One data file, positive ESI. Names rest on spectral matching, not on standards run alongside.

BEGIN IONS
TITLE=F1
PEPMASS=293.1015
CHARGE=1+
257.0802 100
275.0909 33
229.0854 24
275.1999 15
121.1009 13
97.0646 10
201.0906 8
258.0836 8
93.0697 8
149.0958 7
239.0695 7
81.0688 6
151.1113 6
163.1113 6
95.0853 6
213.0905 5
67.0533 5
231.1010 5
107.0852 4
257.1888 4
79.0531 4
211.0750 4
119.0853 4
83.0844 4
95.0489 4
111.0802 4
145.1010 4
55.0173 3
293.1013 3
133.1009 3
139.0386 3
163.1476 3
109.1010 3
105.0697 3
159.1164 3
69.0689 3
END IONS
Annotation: [M+H]+ of C15H16O6. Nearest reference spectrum Altenuene, COc1cc(O)c2c(c1)C1=CC(O)C(O)CC1(C)OC2=O; the fit is partial, so an isomer is as likely. (Organoheterocyclic compounds > Benzopyrans). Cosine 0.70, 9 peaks. RT = 294 s.
Fragment ions: 201.0906 = C13H13O2+ | 211.0750 = C14H11O2+ | 213.0905 = C14H13O2+ | 229.0854 = C14H13O3+ | 231.1010 = C14H15O3+ | 239.0695 = C15H11O3+ | 257.0802 = C15H13O4+ | 275.0909 = C15H15O5+ | 293.1013 = C15H17O6+ precursor

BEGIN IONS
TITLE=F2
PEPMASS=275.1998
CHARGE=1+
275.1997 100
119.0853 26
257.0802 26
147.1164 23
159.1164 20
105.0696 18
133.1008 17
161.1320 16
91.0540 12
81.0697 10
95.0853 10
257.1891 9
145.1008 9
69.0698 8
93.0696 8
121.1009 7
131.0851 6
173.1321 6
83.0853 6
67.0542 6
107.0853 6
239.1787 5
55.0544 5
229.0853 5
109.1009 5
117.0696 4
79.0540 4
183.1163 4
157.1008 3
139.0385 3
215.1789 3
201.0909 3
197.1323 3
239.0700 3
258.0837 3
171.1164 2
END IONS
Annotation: The ion is C18H27O2+. Class: Fatty Acyls. RT = 291 s.
Fragment ions: 55.0544 = C4H7+ | 67.0542 = C5H7+ | 69.0698 = C5H9+ | 79.0540 = C6H7+ | 81.0697 = C6H9+ | 83.0853 = C6H11+ | 91.0540 = C7H7+ | 93.0696 = C7H9+ | 95.0853 = C7H11+ | 105.0696 = C8H9+ | 107.0853 = C8H11+ | 109.1009 = C8H13+ | 117.0696 = C9H9+ | 119.0853 = C9H11+ | 121.1009 = C9H13+ | 131.0851 = C10H11+ | 133.1008 = C10H13+ | 145.1008 = C11H13+ | 147.1164 = C11H15+ | 157.1008 = C12H13+ | 159.1164 = C12H15+ | 161.1320 = C12H17+ | 171.1164 = C13H15+ | 173.1321 = C13H17+ | 197.1323 = C15H17+ | 215.1789 = C16H23+ | 239.1787 = C18H23+ | 257.1891 = C18H25O+ | 275.1997 = C18H27O2+ precursor

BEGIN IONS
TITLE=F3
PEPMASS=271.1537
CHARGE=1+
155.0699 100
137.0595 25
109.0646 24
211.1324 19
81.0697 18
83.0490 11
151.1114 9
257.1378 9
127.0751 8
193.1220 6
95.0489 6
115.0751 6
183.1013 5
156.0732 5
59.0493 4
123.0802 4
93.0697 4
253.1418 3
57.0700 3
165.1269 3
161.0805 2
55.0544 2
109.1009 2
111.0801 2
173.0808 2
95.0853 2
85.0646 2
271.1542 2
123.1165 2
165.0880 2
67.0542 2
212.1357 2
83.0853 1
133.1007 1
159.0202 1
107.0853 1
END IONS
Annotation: Likely formula C14H22O5 ([M+H]+, ion C14H23O5+). RT = 297 s.
Ranked candidates for C14H22O5 [M+H]+: CCC(C)(C(=O)CC1C(=O)OC(C)C1C)C(=O)OC (0.21) | other (0.79)
Fragment ions: 59.0493 = C3H7O+ | 81.0697 = C6H9+ | 83.0490 = C5H7O+ | 95.0489 = C6H7O+ | 109.0646 = C7H9O+ | 115.0751 = C6H11O2+ | 127.0751 = C7H11O2+ | 137.0595 = C8H9O2+ | 151.1114 = C10H15O+ | 155.0699 = C8H11O3+ | 183.1013 = C10H15O3+ | 193.1220 = C12H17O2+ | 211.1324 = C12H19O3+ | 257.1378 = C13H21O5+ | 271.1542 = C14H23O5+ precursor

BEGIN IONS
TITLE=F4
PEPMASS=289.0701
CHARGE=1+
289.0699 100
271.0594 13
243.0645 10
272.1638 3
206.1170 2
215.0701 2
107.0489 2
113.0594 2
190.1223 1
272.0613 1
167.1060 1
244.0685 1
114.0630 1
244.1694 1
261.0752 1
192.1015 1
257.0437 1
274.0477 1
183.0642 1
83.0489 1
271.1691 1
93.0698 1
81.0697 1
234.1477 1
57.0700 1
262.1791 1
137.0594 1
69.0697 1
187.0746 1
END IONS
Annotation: Likely formula C15H12O6 ([M+H]+, ion C15H13O6+). RT = 291 s.
Fragment ions: 83.0489 = C5H7O+ | 93.0698 = C7H9+ | 107.0489 = C7H7O+ | 137.0594 = C8H9O2+ | 215.0701 = C13H11O3+ | 243.0645 = C14H11O4+ | 257.0437 = C14H9O5+ | 261.0752 = C14H13O5+ | 271.0594 = C15H11O5+ | 289.0699 = C15H13O6+ precursor

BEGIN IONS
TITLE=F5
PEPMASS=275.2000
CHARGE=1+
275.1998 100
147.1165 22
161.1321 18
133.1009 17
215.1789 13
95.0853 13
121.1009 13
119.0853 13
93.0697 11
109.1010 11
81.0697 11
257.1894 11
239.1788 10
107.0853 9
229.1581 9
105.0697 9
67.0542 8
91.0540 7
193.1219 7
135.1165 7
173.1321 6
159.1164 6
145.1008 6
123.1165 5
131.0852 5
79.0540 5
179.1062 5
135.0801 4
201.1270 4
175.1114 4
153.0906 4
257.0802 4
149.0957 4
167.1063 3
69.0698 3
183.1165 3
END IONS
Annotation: The ion is C18H27O2+. Class: Fatty Acyls. RT = 302 s.
Fragment ions: 67.0542 = C5H7+ | 69.0698 = C5H9+ | 79.0540 = C6H7+ | 81.0697 = C6H9+ | 91.0540 = C7H7+ | 93.0697 = C7H9+ | 95.0853 = C7H11+ | 105.0697 = C8H9+ | 107.0853 = C8H11+ | 109.1010 = C8H13+ | 119.0853 = C9H11+ | 121.1009 = C9H13+ | 123.1165 = C9H15+ | 131.0852 = C10H11+ | 133.1009 = C10H13+ | 135.0801 = C9H11O+ | 135.1165 = C10H15+ | 145.1008 = C11H13+ | 147.1165 = C11H15+ | 149.0957 = C10H13O+ | 153.0906 = C9H13O2+ | 159.1164 = C12H15+ | 161.1321 = C12H17+ | 167.1063 = C10H15O2+ | 173.1321 = C13H17+ | 175.1114 = C12H15O+ | 179.1062 = C11H15O2+ | 193.1219 = C12H17O2+ | 201.1270 = C14H17O+ | 215.1789 = C16H23+ | 229.1581 = C16H21O+ | 239.1788 = C18H23+ | 257.1894 = C18H25O+ | 275.1998 = C18H27O2+ precursor

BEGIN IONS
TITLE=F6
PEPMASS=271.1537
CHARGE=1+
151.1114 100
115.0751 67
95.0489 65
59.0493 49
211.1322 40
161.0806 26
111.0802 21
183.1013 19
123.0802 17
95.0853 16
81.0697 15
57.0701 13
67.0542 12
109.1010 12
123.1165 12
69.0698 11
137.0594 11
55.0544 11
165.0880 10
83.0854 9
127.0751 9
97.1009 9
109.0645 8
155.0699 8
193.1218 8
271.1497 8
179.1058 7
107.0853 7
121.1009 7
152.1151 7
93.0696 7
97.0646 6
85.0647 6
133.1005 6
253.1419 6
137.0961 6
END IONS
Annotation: The ion is C14H23O5+. RT = 285 s.
Fragment ions: 55.0544 = C4H7+ | 57.0701 = C4H9+ | 59.0493 = C3H7O+ | 67.0542 = C5H7+ | 69.0698 = C5H9+ | 81.0697 = C6H9+ | 83.0854 = C6H11+ | 85.0647 = C5H9O+ | 93.0696 = C7H9+ | 95.0489 = C6H7O+ | 95.0853 = C7H11+ | 97.0646 = C6H9O+ | 97.1009 = C7H13+ | 107.0853 = C8H11+ | 109.0645 = C7H9O+ | 109.1010 = C8H13+ | 111.0802 = C7H11O+ | 115.0751 = C6H11O2+ | 121.1009 = C9H13+ | 123.0802 = C8H11O+ | 123.1165 = C9H15+ | 127.0751 = C7H11O2+ | 133.1005 = C10H13+ | 137.0594 = C8H9O2+ | 137.0961 = C9H13O+ | 151.1114 = C10H15O+ | 155.0699 = C8H11O3+ | 161.0806 = C7H13O4+ | 179.1058 = C11H15O2+ | 183.1013 = C10H15O3+ | 193.1218 = C12H17O2+ | 211.1322 = C12H19O3+ | 253.1419 = C14H21O4+

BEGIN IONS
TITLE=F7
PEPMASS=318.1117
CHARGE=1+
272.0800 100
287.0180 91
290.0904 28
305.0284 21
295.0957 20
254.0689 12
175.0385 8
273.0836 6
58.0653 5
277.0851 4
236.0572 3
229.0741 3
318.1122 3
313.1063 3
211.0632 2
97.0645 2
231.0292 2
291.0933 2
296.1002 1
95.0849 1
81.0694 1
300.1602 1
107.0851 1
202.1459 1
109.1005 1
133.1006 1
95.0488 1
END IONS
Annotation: Unassigned. RT = 287 s

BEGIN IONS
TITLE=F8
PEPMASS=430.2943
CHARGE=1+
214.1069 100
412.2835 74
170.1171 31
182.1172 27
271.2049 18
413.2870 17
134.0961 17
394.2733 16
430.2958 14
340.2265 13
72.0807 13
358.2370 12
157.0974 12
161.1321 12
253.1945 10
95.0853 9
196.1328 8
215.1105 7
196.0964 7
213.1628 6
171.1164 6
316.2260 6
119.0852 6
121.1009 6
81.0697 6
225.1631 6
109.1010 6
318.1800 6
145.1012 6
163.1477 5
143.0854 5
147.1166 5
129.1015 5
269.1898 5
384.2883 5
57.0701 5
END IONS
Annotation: [M+H]+ of C26H39NO4; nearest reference CCC(C)c1c(O)c(C(=O)C2C3C(C)CC(C)CC3C=CC2C2(C)OC2C)c(O)n1C, or a close isomer. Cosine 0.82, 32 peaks. RT = 295 s.
Fragment ions: 57.0701 = C4H9+ | 81.0697 = C6H9+ | 95.0853 = C7H11+ | 109.1010 = C8H13+ | 119.0852 = C9H11+ | 121.1009 = C9H13+ | 143.0854 = C11H11+ | 145.1012 = C11H13+ | 147.1166 = C11H15+ | 161.1321 = C12H17+ | 163.1477 = C12H19+ | 170.1171 = C9H16NO2+ | 171.1164 = C13H15+ | 182.1172 = C10H16NO2+ | 196.0964 = C10H14NO3+ | 196.1328 = C11H18NO2+ | 213.1628 = C16H21+ | 214.1069 = C10H16NO4+ | 225.1631 = C17H21+ | 316.2260 = C20H30NO2+ | 340.2265 = C22H30NO2+ | 358.2370 = C22H32NO3+ | 384.2883 = C25H38NO2+ | 394.2733 = C26H36NO2+ | 412.2835 = C26H38NO3+ | 430.2958 = C26H40NO4+ precursor

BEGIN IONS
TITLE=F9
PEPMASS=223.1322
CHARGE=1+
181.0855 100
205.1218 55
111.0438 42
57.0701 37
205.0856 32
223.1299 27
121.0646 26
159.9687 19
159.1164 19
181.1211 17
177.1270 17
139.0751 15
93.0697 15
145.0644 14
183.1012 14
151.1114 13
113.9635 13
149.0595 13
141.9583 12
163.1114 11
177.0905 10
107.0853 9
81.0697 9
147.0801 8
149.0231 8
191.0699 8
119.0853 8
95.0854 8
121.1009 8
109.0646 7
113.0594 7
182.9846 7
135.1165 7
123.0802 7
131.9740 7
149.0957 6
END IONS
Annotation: The ion is C13H19O3+. RT = 289 s.
Fragment ions: 57.0701 = C4H9+ | 81.0697 = C6H9+ | 93.0697 = C7H9+ | 95.0854 = C7H11+ | 107.0853 = C8H11+ | 109.0646 = C7H9O+ | 111.0438 = C6H7O2+ | 113.0594 = C6H9O2+ | 119.0853 = C9H11+ | 121.0646 = C8H9O+ | 121.1009 = C9H13+ | 123.0802 = C8H11O+ | 135.1165 = C10H15+ | 139.0751 = C8H11O2+ | 145.0644 = C10H9O+ | 147.0801 = C10H11O+ | 149.0595 = C9H9O2+ | 149.0957 = C10H13O+ | 151.1114 = C10H15O+ | 159.1164 = C12H15+ | 163.1114 = C11H15O+ | 177.0905 = C11H13O2+ | 177.1270 = C12H17O+ | 181.0855 = C10H13O3+ | 181.1211 = C11H17O2+ | 183.1012 = C10H15O3+ | 205.1218 = C13H17O2+ | 223.1299 = C13H19O3+ precursor

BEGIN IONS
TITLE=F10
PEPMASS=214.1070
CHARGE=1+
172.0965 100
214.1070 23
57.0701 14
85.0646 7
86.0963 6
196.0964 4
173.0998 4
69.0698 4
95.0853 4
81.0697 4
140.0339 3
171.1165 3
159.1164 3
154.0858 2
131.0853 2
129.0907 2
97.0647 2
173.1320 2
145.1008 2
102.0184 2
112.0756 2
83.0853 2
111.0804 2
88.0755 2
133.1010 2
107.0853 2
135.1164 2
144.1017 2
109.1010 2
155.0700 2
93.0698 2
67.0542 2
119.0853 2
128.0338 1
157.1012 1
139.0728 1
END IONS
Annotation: The ion is C10H16NO4+. RT = 303 s.
Fragment ions: 57.0701 = C4H9+ | 69.0698 = C5H9+ | 85.0646 = C5H9O+ | 86.0963 = C5H12N+ | 172.0965 = C8H14NO3+ | 196.0964 = C10H14NO3+ | 214.1070 = C10H16NO4+ precursor

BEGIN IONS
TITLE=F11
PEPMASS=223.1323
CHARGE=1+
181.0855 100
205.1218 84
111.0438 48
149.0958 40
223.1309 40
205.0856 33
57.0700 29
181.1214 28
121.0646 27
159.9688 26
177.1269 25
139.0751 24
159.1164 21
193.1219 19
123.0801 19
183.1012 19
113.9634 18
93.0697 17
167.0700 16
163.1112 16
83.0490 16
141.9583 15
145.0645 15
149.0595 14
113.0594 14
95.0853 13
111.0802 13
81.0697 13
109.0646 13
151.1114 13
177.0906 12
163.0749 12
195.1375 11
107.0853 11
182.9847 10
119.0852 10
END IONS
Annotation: The ion is C13H19O3+. RT = 299 s.
Fragment ions: 57.0700 = C4H9+ | 81.0697 = C6H9+ | 83.0490 = C5H7O+ | 93.0697 = C7H9+ | 95.0853 = C7H11+ | 107.0853 = C8H11+ | 109.0646 = C7H9O+ | 111.0438 = C6H7O2+ | 111.0802 = C7H11O+ | 113.0594 = C6H9O2+ | 119.0852 = C9H11+ | 121.0646 = C8H9O+ | 123.0801 = C8H11O+ | 139.0751 = C8H11O2+ | 145.0645 = C10H9O+ | 149.0595 = C9H9O2+ | 149.0958 = C10H13O+ | 151.1114 = C10H15O+ | 159.1164 = C12H15+ | 163.0749 = C10H11O2+ | 163.1112 = C11H15O+ | 167.0700 = C9H11O3+ | 177.0906 = C11H13O2+ | 177.1269 = C12H17O+ | 181.0855 = C10H13O3+ | 181.1214 = C11H17O2+ | 183.1012 = C10H15O3+ | 193.1219 = C12H17O2+ | 195.1375 = C12H19O2+ | 205.1218 = C13H17O2+ | 223.1309 = C13H19O3+ precursor

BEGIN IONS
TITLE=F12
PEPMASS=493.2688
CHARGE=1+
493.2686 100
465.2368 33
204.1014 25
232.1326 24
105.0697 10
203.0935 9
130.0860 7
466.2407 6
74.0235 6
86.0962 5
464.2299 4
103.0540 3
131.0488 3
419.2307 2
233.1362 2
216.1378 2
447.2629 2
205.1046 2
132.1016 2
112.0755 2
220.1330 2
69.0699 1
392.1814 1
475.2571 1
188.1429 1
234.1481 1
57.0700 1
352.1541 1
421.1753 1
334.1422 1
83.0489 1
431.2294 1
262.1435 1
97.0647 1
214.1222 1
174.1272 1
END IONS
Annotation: The ion is C29H37N2O5+. RT = 299 s.
Fragment ions: 69.0699 = C5H9+ | 74.0235 = C2H4NO2+ | 86.0962 = C5H12N+ | 103.0540 = C8H7+ | 105.0697 = C8H9+ | 112.0755 = C6H10NO+ | 130.0860 = C6H12NO2+ | 131.0488 = C9H7O+ | 132.1016 = C6H14NO2+ | 203.0935 = C12H13NO2+• | 204.1014 = C12H14NO2+ | 216.1378 = C14H18NO+ | 220.1330 = C13H18NO2+ | 232.1326 = C14H18NO2+ | 419.2307 = C26H31N2O3+ | 447.2629 = C28H35N2O3+ | 464.2299 = C27H32N2O5+• | 465.2368 = C27H33N2O5+ | 493.2686 = C29H37N2O5+ precursor

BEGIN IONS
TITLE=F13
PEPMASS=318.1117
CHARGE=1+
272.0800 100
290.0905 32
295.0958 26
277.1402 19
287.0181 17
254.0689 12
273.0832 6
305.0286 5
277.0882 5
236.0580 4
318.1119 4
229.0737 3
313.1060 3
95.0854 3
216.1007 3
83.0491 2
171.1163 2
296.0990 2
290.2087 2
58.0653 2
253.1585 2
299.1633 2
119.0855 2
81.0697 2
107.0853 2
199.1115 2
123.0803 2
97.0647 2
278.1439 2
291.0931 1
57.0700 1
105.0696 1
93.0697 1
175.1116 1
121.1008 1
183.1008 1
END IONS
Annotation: Unknown. RT = 298 s

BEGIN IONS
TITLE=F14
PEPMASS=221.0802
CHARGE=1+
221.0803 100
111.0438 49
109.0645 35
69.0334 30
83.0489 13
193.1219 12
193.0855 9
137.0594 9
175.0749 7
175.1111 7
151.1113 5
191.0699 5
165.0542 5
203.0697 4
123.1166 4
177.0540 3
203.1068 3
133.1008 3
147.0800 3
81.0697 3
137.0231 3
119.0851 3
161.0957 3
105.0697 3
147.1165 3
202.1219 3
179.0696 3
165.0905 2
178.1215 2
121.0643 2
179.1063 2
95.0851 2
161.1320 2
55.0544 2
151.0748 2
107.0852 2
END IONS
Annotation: The ion is C12H13O4+. RT = 293 s.
Fragment ions: 55.0544 = C4H7+ | 69.0334 = C4H5O+ | 81.0697 = C6H9+ | 83.0489 = C5H7O+ | 105.0697 = C8H9+ | 107.0852 = C8H11+ | 109.0645 = C7H9O+ | 111.0438 = C6H7O2+ | 119.0851 = C9H11+ | 121.0643 = C8H9O+ | 133.1008 = C10H13+ | 137.0231 = C7H5O3+ | 137.0594 = C8H9O2+ | 147.0800 = C10H11O+ | 151.0748 = C9H11O2+ | 165.0542 = C9H9O3+ | 165.0905 = C10H13O2+ | 175.0749 = C11H11O2+ | 177.0540 = C10H9O3+ | 179.0696 = C10H11O3+ | 191.0699 = C11H11O3+ | 193.0855 = C11H13O3+ | 203.0697 = C12H11O3+ | 221.0803 = C12H13O4+ precursor

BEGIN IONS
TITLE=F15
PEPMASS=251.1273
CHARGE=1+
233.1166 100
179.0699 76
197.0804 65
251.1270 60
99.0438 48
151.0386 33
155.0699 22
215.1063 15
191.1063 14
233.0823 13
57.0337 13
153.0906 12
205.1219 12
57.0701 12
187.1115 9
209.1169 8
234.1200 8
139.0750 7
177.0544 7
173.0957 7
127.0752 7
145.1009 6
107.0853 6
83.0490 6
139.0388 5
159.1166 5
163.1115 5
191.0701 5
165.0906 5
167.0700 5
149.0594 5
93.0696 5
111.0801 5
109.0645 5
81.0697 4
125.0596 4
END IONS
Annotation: Likely formula C14H18O4 ([M+H]+, ion C14H19O4+). RT = 286 s.
Fragment ions: 57.0337 = C3H5O+ | 57.0701 = C4H9+ | 81.0697 = C6H9+ | 83.0490 = C5H7O+ | 93.0696 = C7H9+ | 99.0438 = C5H7O2+ | 107.0853 = C8H11+ | 109.0645 = C7H9O+ | 111.0801 = C7H11O+ | 125.0596 = C7H9O2+ | 127.0752 = C7H11O2+ | 139.0388 = C7H7O3+ | 139.0750 = C8H11O2+ | 145.1009 = C11H13+ | 149.0594 = C9H9O2+ | 151.0386 = C8H7O3+ | 153.0906 = C9H13O2+ | 155.0699 = C8H11O3+ | 159.1166 = C12H15+ | 163.1115 = C11H15O+ | 165.0906 = C10H13O2+ | 167.0700 = C9H11O3+ | 173.0957 = C12H13O+ | 177.0544 = C10H9O3+ | 179.0699 = C10H11O3+ | 187.1115 = C13H15O+ | 191.0701 = C11H11O3+ | 191.1063 = C12H15O2+ | 197.0804 = C10H13O4+ | 205.1219 = C13H17O2+ | 209.1169 = C12H17O3+ | 215.1063 = C14H15O2+ | 233.1166 = C14H17O3+ | 251.1270 = C14H19O4+ precursor

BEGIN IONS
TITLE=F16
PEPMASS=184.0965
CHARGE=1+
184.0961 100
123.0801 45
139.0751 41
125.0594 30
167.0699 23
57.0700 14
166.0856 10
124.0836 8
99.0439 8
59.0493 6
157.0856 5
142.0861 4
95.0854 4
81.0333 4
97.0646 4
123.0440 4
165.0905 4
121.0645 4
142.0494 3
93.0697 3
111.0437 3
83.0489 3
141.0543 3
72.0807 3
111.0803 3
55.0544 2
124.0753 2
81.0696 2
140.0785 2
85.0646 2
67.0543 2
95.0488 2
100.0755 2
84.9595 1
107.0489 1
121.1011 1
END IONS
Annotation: Likely formula C9H13NO3 ([M+H]+, ion C9H14NO3+). RT = 294 s.
Ranked candidates for C9H13NO3 [M+H]+: 3-Aipta, CC(=O)C1=C(O)C(C(C)C)NC1=O (0.19) | other (0.81)
Fragment ions: 55.0544 = C4H7+ | 57.0700 = C4H9+ | 59.0493 = C3H7O+ | 67.0543 = C5H7+ | 72.0807 = C4H10N+ | 81.0333 = C5H5O+ | 81.0696 = C6H9+ | 83.0489 = C5H7O+ | 85.0646 = C5H9O+ | 93.0697 = C7H9+ | 95.0854 = C7H11+ | 97.0646 = C6H9O+ | 99.0439 = C5H7O2+ | 111.0437 = C6H7O2+ | 111.0803 = C7H11O+ | 121.0645 = C8H9O+ | 123.0440 = C7H7O2+ | 123.0801 = C8H11O+ | 124.0753 = C7H10NO+ | 125.0594 = C7H9O2+ | 139.0751 = C8H11O2+ | 141.0543 = C7H9O3+ | 142.0494 = C6H8NO3+ | 142.0861 = C7H12NO2+ | 157.0856 = C8H13O3+ | 166.0856 = C9H12NO2+ | 167.0699 = C9H11O3+ | 184.0961 = C9H14NO3+ precursor

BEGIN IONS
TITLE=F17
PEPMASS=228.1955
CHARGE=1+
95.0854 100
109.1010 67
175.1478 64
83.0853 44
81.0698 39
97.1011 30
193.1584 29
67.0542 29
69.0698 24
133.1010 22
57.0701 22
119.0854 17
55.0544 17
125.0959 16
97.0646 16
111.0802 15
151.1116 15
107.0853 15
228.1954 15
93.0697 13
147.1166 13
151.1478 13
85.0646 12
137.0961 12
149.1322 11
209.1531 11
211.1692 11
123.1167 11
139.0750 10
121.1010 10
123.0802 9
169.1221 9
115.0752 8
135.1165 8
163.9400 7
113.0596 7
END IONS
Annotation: The ion is C13H26NO2+. Class: Fatty Acyls. RT = 302 s.
Fragment ions: 55.0544 = C4H7+ | 57.0701 = C4H9+ | 67.0542 = C5H7+ | 69.0698 = C5H9+ | 81.0698 = C6H9+ | 83.0853 = C6H11+ | 85.0646 = C5H9O+ | 93.0697 = C7H9+ | 95.0854 = C7H11+ | 97.0646 = C6H9O+ | 97.1011 = C7H13+ | 107.0853 = C8H11+ | 109.1010 = C8H13+ | 111.0802 = C7H11O+ | 113.0596 = C6H9O2+ | 115.0752 = C6H11O2+ | 119.0854 = C9H11+ | 121.1010 = C9H13+ | 123.0802 = C8H11O+ | 123.1167 = C9H15+ | 125.0959 = C8H13O+ | 133.1010 = C10H13+ | 135.1165 = C10H15+ | 147.1166 = C11H15+ | 149.1322 = C11H17+ | 151.1116 = C10H15O+ | 151.1478 = C11H19+ | 169.1221 = C10H17O2+ | 175.1478 = C13H19+ | 193.1584 = C13H21O+ | 211.1692 = C13H23O2+ | 228.1954 = C13H26NO2+ precursor

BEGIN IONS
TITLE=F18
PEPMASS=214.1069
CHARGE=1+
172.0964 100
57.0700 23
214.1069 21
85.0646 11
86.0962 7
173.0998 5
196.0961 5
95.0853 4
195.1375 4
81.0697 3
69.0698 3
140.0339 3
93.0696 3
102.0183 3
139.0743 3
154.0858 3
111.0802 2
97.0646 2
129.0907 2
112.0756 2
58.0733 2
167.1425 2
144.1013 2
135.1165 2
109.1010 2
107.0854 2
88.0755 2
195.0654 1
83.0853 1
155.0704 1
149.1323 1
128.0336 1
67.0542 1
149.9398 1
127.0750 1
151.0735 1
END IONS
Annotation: The ion is C10H16NO4+. RT = 292 s.
Fragment ions: 57.0700 = C4H9+ | 85.0646 = C5H9O+ | 86.0962 = C5H12N+ | 95.0853 = C7H11+ | 172.0964 = C8H14NO3+ | 196.0961 = C10H14NO3+ | 214.1069 = C10H16NO4+ precursor

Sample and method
Species: Alternaria
Mass spectrometer: Q Exactive
Preparation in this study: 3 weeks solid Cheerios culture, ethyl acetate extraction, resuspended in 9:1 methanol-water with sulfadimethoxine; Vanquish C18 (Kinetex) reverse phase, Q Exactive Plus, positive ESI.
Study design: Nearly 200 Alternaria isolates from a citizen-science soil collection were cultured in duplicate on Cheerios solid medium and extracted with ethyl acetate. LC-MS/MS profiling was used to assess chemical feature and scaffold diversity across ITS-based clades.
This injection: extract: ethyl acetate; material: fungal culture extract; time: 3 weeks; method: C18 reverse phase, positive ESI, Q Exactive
Study: Chemical and Genetic Fungal Diversity
Keywords: LCMS, ALTERNARIA
